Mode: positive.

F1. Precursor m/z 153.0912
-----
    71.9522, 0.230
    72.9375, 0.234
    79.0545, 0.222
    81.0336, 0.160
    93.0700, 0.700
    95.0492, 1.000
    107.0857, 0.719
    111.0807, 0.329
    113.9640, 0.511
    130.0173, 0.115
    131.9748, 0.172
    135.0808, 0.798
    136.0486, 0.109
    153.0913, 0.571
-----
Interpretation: Fragment formulas: 135.0808 C9H11O+, 111.0807 C7H11O+, 107.0857 C8H11+, 95.0492 C6H7O+, 93.0700 C7H9+, 79.0545 C6H7+. Composition C9H13O2+; not identified further. Estimated probability 1.00. RT = 98 s

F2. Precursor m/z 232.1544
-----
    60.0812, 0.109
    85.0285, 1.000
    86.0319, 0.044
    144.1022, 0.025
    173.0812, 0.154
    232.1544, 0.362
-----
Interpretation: Main product ions: 173.0812 C8H13O4+, 85.0285 C4H5O2+. [M+H]+ of CAR 4:0, C11H21NO4; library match, given at the level the spectrum supports. RT = 48 s

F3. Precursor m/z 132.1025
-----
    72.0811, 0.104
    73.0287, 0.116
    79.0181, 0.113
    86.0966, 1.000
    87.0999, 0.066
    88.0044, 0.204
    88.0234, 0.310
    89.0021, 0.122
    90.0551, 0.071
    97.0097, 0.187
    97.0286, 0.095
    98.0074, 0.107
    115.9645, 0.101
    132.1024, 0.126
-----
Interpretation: Peaks explained: 86.0966 C5H12N+, 73.0287 C3H5O2+, 72.0811 C4H10N+. Likely formula C6H13NO2 ([M+H]+, ion C6H14NO2+). Likely class: Carboxylic acids and derivatives. Estimated probability 0.94. RT = 142 s.
Ranked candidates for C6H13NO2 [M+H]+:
  Leucine, CC(C)CC(N)C(=O)O: 0.48
  Isoleucine, CCC(C)C(N)C(=O)O: 0.08
  Norleucine, CCCCC(N)C(=O)O: 0.03
  not listed: 0.41

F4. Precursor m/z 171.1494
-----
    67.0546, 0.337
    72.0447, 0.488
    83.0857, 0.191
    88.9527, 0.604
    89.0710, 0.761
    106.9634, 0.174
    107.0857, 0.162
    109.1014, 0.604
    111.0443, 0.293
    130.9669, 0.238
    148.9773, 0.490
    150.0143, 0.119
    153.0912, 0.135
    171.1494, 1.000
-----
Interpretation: Assigned ions: 109.1014 C8H13+, 107.0857 C8H11+, 89.0710 C3H9N2O+, 83.0857 C6H11+, 72.0447 C3H6NO+, 67.0546 C5H7+. Composition C9H19N2O+; not identified further. Estimated probability 0.96. RT = 135 s.
Ranked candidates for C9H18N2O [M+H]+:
  3-Cyclohexyl-1,1-dimethylurea, CN(C)C(=O)NC1CCCCC1: 0.37
  not listed: 0.63

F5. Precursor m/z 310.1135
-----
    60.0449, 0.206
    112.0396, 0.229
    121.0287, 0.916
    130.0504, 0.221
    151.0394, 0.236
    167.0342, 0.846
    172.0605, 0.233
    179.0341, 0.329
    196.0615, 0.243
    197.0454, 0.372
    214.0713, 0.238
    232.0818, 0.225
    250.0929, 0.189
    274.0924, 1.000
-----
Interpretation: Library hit: N-acetylneuraminate; C11H19NO9; [M+H]+; CC(O)=NC1C(O)CC(O)(C(=O)O)OC1C(O)C(O)CO. Ambiguous: Aceneuramic acid (CC(=O)NC(C(O)CC(=O)C(=O)O)C(O)C(O)C(O)CO) fits too. RT = 103 s

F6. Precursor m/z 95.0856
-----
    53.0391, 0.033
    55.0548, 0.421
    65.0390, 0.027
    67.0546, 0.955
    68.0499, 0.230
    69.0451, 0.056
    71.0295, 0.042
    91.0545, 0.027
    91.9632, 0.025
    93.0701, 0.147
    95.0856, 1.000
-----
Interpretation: Main product ions: 67.0546 C5H7+, 55.0548 C4H7+. Composition C7H11+; not identified further. Possibly formed in the source. Estimated probability 1.00. RT = 133 s

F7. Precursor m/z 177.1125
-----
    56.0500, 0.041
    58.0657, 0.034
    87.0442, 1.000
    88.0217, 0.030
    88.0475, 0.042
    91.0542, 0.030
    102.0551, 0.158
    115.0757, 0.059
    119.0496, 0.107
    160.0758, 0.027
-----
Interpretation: Likely formula C8H16O4 ([M+H]+, ion C8H17O4+). Estimated probability 0.92. RT = 127 s.
Ranked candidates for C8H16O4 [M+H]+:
  2-(2-ethoxyethoxy)ethyl acetate, CCOCCOCCOC(C)=O: 0.14
  not listed: 0.86

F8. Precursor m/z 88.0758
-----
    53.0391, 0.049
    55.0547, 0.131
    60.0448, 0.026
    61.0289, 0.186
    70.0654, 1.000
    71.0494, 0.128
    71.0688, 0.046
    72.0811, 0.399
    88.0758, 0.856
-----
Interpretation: Fragment formulas: 71.0494 C4H7O+, 70.0654 C4H8N+, 53.0391 C4H5+. Likely formula C4H9NO ([M+H]+, ion C4H10NO+). Estimated probability 0.94. RT = 139 s.
Ranked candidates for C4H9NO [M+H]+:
  Isobutyramide, CC(C)C(N)=O: 0.39
  3-aminobutan-2-one, CC(=O)C(C)N: 0.05
  not listed: 0.56

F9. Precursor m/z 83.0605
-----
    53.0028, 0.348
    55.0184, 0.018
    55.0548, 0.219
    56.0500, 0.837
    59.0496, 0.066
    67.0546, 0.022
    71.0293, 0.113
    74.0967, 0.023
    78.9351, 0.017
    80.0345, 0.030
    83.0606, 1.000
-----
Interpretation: Likely formula C4H6N2 ([M+H]+, ion C4H7N2+). Estimated probability 0.96. RT = 111 s.
Ranked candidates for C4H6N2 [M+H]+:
  Fomepizole, Cc1cn[nH]c1: 0.48
  4-methylimidazole, Cc1cnc[nH]1: 0.06
  not listed: 0.46

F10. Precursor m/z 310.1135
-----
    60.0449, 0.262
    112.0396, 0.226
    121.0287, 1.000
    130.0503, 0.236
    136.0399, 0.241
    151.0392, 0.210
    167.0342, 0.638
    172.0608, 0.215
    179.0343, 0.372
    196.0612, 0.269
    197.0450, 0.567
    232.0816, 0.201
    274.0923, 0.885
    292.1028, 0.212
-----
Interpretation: The precursor loses H4O2 (two waters) to 274.0923. Level 2: N-acetylneuraminate | C11H19NO9 | [M+H]+ | C1(O)(C(=O)O)CC(O)C(N=C(C)O)C(C(O)C(O)CO)O1 The isomer Aceneuramic acid (CC(=O)NC(C(O)CC(=O)C(=O)O)C(O)C(O)C(O)CO) fits about as well. RT = 72 s

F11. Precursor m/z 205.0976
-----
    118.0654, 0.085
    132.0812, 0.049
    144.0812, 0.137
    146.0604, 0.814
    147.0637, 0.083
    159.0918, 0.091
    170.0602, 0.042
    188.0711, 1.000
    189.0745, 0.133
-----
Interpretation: C11H12N2O2, seen as [M+H]+. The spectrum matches Tryptophan, NC(Cc1c[nH]c2ccccc12)C(=O)O (MSI level 2). The spectrum does not separate it from O=C(O)CNCc1c[nH]c2ccccc12. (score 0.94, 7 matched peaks). RT = 69 s

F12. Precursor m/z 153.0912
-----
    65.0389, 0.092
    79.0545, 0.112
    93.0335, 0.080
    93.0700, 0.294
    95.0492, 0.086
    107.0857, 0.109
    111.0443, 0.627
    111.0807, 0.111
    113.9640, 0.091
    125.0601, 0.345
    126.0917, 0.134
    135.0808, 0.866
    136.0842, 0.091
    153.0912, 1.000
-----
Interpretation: Fragments: 135.0808 C9H11O+, 111.0443 C6H7O2+. Composition C9H13O2+; not identified further. Estimated probability 0.99. RT = 122 s

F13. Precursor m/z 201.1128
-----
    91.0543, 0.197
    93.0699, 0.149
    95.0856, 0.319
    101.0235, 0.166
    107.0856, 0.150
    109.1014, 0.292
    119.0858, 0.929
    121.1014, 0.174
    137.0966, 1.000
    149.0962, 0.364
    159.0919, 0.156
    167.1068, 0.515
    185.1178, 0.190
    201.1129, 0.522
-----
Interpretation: Assigned ions: 137.0966 C9H13O+, 119.0858 C9H11+. Composition C10H17O4+; not identified further. Estimated probability 1.00. RT = 152 s

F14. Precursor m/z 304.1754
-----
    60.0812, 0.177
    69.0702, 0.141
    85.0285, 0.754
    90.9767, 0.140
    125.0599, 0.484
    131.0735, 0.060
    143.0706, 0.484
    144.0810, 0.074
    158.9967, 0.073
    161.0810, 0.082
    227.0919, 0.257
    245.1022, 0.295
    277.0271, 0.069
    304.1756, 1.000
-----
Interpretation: Fragments: 245.1022 C11H17O6+, 227.0919 C11H15O5+, 143.0706 C7H11O3+, 125.0599 C7H9O2+, 85.0285 C4H5O2+, 60.0812 C3H10N+. Level 3: CAR 7:1;O2 | C14H25NO6 | [M+H]+. RT = 75 s

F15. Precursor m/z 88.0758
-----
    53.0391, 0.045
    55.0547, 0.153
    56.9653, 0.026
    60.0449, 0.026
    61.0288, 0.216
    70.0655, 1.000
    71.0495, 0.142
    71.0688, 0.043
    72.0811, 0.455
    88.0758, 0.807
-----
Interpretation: Fragment formulas: 71.0495 C4H7O+, 70.0655 C4H8N+, 53.0391 C4H5+. Likely formula C4H9NO ([M+H]+, ion C4H10NO+). Estimated probability 0.94. RT = 128 s.
Ranked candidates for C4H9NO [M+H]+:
  Isobutyramide, CC(C)C(N)=O: 0.39
  3-aminobutan-2-one, CC(=O)C(C)N: 0.05
  not listed: 0.56

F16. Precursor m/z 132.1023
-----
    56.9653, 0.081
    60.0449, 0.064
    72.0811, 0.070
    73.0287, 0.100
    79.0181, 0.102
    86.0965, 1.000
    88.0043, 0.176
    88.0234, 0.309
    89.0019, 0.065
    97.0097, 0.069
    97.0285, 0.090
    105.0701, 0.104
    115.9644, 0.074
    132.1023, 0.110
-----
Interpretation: Fragments: 86.0965 C5H12N+, 73.0287 C3H5O2+, 72.0811 C4H10N+. Likely formula C6H13NO2 ([M+H]+, ion C6H14NO2+). Estimated probability 0.95. RT = 125 s.
Ranked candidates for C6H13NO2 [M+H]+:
  Leucine, CC(C)CC(N)C(=O)O: 0.48
  Isoleucine, CCC(C)C(N)C(=O)O: 0.08
  Norleucine, CCCCC(N)C(=O)O: 0.03
  not listed: 0.41

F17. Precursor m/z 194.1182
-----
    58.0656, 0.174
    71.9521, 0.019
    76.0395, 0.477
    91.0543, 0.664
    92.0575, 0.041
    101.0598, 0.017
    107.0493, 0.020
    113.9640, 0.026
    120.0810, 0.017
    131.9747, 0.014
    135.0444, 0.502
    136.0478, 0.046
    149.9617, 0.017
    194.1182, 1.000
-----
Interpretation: Peaks explained: 135.0444 C8H7O2+, 91.0543 C7H7+, 76.0395 C2H6NO2+, 58.0656 C3H8N+. Composition C11H16NO2+; not identified further. Estimated probability 1.00. RT = 115 s

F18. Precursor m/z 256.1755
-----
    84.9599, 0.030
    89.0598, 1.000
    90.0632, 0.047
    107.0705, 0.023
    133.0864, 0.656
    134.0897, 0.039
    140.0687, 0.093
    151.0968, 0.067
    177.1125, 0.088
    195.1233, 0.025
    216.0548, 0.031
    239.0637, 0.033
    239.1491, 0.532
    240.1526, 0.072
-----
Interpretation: Fragment formulas: 133.0864 C6H13O3+, 89.0598 C4H9O2+. C10H22O6, seen as [M+NH4]+; assigned to pentaethylene glycol, OCCOCCOCCOCCOCCO. Estimated probability 0.90. RT = 59 s.
Ranked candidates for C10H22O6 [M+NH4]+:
  pentaethylene glycol, OCCOCCOCCOCCOCCO: 0.90
  not listed: 0.10

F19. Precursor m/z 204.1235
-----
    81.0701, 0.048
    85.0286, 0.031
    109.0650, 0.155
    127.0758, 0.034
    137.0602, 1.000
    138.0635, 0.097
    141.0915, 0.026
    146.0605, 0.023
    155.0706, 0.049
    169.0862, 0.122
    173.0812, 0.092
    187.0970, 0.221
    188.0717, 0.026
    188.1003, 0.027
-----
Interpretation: Assigned ions: 187.0970 C9H15O4+, 137.0602 C8H9O2+, 109.0650 C7H9O+. Composition C9H18NO4+; not identified further. Estimated probability 1.00. RT = 137 s

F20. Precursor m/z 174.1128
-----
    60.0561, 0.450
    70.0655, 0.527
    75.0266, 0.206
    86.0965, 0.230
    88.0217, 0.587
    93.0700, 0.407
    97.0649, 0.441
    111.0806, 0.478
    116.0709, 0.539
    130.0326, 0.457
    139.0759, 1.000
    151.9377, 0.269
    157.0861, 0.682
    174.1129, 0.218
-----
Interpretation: Main product ions: 157.0861 C8H13O3+, 139.0759 C8H11O2+, 116.0709 C5H10NO2+. Composition C8H16NO3+; not identified further. Estimated probability 0.99. RT = 69 s

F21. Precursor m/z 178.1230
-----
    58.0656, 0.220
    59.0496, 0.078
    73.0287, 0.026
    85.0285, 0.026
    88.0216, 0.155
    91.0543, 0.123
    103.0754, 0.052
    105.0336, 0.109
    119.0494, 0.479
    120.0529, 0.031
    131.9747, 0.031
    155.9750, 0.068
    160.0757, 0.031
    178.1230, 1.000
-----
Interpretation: Assigned ions: 119.0494 C8H7O+, 105.0336 C7H5O+, 91.0543 C7H7+, 59.0496 C3H7O+, 58.0656 C3H8N+. Composition C11H16NO+; not identified further. Estimated probability 1.00. RT = 99 s.
Ranked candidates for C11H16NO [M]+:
  trimethyl(phenacyl)azanium, C[N+](C)(C)CC(=O)c1ccccc1: 0.40
  (2-formylphenyl)methyl-trimethylazanium, C[N+](C)(C)Cc1ccccc1C=O: 0.14
  (3-formylphenyl)methyl-trimethylazanium, C[N+](C)(C)Cc1cccc(C=O)c1: 0.10
  (4-formylphenyl)methyl-trimethylazanium, C[N+](C)(C)Cc1ccc(C=O)cc1: 0.03
  not listed: 0.33

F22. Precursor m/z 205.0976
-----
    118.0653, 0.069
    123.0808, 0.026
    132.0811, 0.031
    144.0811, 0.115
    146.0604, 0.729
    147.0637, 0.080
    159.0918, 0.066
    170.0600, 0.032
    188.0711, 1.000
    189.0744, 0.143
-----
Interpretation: Losses: H3N (ammonia) to 188.0711. [M+H]+, C11H12N2O2, NC(Cc1c[nH]c2ccccc12)C(=O)O, Tryptophan [level 2] Alternative with the same formula: O=C(O)CNCc1c[nH]c2ccccc12. Compound class: Indoles and derivatives. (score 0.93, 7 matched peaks). RT = 90 s

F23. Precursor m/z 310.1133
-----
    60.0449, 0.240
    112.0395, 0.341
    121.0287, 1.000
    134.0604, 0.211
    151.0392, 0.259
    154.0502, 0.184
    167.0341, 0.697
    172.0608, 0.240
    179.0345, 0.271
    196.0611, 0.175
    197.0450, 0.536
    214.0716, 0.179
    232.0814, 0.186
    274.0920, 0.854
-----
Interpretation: Assigned ions: 274.0920 C11H16NO7+, 197.0450 C9H9O5+, 167.0341 C8H7O4+, 121.0287 C7H5O2+. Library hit: N-acetylneuraminate; C11H19NO9; [M+H]+; CC(O)=NC1C(O)CC(O)(C(=O)O)OC1C(O)C(O)CO. Could also be Aceneuramic acid (CC(=O)NC(C(O)CC(=O)C(=O)O)C(O)C(O)C(O)CO). RT = 93 s

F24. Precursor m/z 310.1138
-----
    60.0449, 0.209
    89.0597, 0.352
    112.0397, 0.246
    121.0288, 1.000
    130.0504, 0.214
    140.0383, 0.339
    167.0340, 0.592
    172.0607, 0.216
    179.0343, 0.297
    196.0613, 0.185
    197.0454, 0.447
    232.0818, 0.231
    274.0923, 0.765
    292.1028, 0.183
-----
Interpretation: Fragments: 274.0923 C11H16NO7+, 121.0288 C7H5O2+. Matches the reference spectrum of N-acetylneuraminate. Formula C11H19NO9, ion [M+H]+, structure CC(O)=NC1C(O)CC(O)(C(=O)O)OC1C(O)C(O)CO. Alternative with the same formula: Aceneuramic acid (CC(=O)NC(C(O)CC(=O)C(=O)O)C(O)C(O)C(O)CO). Belongs to Organic oxygen compounds > Organooxygen compounds. RT = 127 s

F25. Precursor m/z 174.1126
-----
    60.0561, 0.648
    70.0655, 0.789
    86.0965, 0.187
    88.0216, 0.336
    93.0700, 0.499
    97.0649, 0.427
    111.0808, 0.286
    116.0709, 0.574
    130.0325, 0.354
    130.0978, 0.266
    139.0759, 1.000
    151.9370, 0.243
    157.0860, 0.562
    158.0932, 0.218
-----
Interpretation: Assigned ions: 157.0860 C8H13O3+, 139.0759 C8H11O2+, 116.0709 C5H10NO2+, 97.0649 C6H9O+, 93.0700 C7H9+, 70.0655 C4H8N+. Composition C8H16NO3+; not identified further. Estimated probability 0.99. RT = 59 s

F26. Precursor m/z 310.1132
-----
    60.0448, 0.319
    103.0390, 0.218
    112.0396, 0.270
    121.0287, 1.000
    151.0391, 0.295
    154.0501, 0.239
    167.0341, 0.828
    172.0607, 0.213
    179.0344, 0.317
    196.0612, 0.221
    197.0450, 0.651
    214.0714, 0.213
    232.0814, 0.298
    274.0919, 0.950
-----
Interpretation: Losses: H4O2 (two waters) to 274.0919. Neutral formula C11H19NO9 ([M+H]+); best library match N-acetylneuraminate, SMILES CC(O)=NC1C(O)CC(O)(C(=O)O)OC1C(O)C(O)CO. Ambiguous: Aceneuramic acid (CC(=O)NC(C(O)CC(=O)C(=O)O)C(O)C(O)C(O)CO) fits too. RT = 114 s

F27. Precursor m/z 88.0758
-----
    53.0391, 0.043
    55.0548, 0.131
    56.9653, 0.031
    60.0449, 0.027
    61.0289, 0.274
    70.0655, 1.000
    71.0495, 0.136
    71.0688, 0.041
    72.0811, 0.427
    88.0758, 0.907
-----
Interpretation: Fragment formulas: 71.0495 C4H7O+, 70.0655 C4H8N+, 53.0391 C4H5+. Likely formula C4H9NO ([M+H]+, ion C4H10NO+). Estimated probability 0.94. RT = 117 s.
Ranked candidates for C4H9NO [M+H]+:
  Isobutyramide, CC(C)C(N)=O: 0.39
  3-aminobutan-2-one, CC(=O)C(C)N: 0.05
  not listed: 0.56

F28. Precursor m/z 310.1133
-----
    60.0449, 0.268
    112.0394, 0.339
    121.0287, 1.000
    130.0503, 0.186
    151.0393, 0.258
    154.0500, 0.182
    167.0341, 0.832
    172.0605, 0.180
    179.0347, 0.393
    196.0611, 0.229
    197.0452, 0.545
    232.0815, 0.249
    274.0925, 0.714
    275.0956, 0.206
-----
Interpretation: Peaks explained: 274.0925 C11H16NO7+, 197.0452 C9H9O5+, 179.0347 C9H7O4+, 167.0341 C8H7O4+, 121.0287 C7H5O2+, 112.0394 C5H6NO2+. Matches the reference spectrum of N-acetylneuraminate. Formula C11H19NO9, ion [M+H]+, structure CC(O)=NC1C(O)CC(O)(C(=O)O)OC1C(O)C(O)CO. Alternative with the same formula: Aceneuramic acid (CC(=O)NC(C(O)CC(=O)C(=O)O)C(O)C(O)C(O)CO). RT = 61 s

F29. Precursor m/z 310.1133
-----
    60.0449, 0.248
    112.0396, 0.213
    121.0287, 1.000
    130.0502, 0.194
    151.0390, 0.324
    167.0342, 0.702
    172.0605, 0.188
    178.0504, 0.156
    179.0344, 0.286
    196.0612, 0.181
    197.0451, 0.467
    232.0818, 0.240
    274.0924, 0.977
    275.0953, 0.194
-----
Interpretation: Losses: H4O2 (two waters) to 274.0924. Level 2: N-acetylneuraminate | C11H19NO9 | [M+H]+ | CC(O)=NC1C(O)CC(O)(C(=O)O)OC1C(O)C(O)CO Could also be Aceneuramic acid (CC(=O)NC(C(O)CC(=O)C(=O)O)C(O)C(O)C(O)CO). Class: Organic oxygen compounds > Organooxygen compounds. RT = 141 s

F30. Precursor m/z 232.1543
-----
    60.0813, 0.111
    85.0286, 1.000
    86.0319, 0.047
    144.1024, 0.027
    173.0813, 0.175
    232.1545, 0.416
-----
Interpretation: Losses: C3H9N (trimethylamine) to 173.0813. Characteristic ions: 85.0286 acylcarnitine marker, 60.0813 protonated trimethylamine. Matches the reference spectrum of CAR 4:0: C11H21NO4, ion [M+H]+. (acylcarnitine). RT = 59 s

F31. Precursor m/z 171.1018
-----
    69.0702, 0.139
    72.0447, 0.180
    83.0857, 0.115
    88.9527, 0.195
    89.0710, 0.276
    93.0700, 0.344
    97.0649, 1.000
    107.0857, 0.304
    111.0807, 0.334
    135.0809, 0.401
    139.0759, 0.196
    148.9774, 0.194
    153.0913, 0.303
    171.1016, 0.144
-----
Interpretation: Main product ions: 135.0809 C9H11O+, 111.0807 C7H11O+, 97.0649 C6H9O+, 93.0700 C7H9+. Composition C9H15O3+; not identified further. Estimated probability 0.99. RT = 109 s

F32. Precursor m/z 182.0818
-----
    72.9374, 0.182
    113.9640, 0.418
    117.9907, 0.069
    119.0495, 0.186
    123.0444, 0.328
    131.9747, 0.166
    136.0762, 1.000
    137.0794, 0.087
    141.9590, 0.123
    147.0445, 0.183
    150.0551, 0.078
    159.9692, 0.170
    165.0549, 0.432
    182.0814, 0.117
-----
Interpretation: Peaks explained: 165.0549 C9H9O3+, 136.0762 C8H10NO+. C9H11NO3, seen as [M+H]+; assigned to Tyrosine, NC(Cc1ccc(O)cc1)C(=O)O. Likely class: Carboxylic acids and derivatives. Estimated probability 0.92. RT = 35 s.
Ranked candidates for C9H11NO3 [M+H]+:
  Tyrosine, NC(Cc1ccc(O)cc1)C(=O)O: 0.92
  not listed: 0.08

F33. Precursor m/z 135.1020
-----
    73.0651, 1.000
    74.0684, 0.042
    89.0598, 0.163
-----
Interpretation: Composition C6H15O3+; not identified further. Estimated probability 1.00. RT = 58 s

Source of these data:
Species: Mus musculus
Instrument: Q Exactive
Sample: material: blood plasma; time: 10 weeks
Study: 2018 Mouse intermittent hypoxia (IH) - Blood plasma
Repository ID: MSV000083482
